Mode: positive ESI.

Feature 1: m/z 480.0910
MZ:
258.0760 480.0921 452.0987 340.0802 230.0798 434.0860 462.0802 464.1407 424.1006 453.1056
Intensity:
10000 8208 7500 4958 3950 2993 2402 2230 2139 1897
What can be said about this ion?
Formula only (level 4): ion C17H15FN7O9+; adduct uncertain. RT = 4.4 min.
Peak formulas, by exact mass: 424.1006: C15H15FN7O7+ (loss of C2O2); 434.0860: C16H13FN7O7+ (loss of CH2O2); 452.0987: C16H15FN7O8+ (loss of CO); 462.0802: C17H13FN7O8+ (loss of H2O); 480.0921: C17H15FN7O9+ precursor

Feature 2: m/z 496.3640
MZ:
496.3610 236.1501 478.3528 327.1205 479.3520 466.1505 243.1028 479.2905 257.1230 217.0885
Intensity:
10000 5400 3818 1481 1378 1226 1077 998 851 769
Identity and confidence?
Lipid: LDGTS 18:3 (C28H49NO6, [M+H]+). RT = 5.0 min.
Peak formulas, by exact mass: 236.1501: C10H22NO5+; 243.1028: C15H15O3+; 478.3528: C28H48NO5+ (loss of H2O); 496.3610: C28H50NO6+ precursor

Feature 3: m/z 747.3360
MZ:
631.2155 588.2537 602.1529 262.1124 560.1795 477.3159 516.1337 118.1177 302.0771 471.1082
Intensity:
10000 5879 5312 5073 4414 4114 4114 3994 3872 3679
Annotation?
C37H42F3N10O4+ fits the precursor and fragments; [M+H]+ of C37H41F3N10O4. Structure not assigned. RT = 4.6 min.
Peak formulas, by exact mass: 631.2155: C30H26F3N10O3+

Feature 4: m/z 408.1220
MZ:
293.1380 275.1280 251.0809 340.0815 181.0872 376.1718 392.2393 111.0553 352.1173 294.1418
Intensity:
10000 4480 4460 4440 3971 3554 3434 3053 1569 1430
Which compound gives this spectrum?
Level 4: C16H20F3N3O4S | [M+H]+. RT = 4.4 min.
Peak formulas, by exact mass: 111.0553: C5H7N2O+; 275.1280: C14H21F2OS+; 340.0815: C16H16F2NO3S+ (loss of H5FN2O)

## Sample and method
Species: Lecanicillium psalliotae
Instrument: Xevo TQ MS
Medium: brown rice
Strain: H35
Dataset: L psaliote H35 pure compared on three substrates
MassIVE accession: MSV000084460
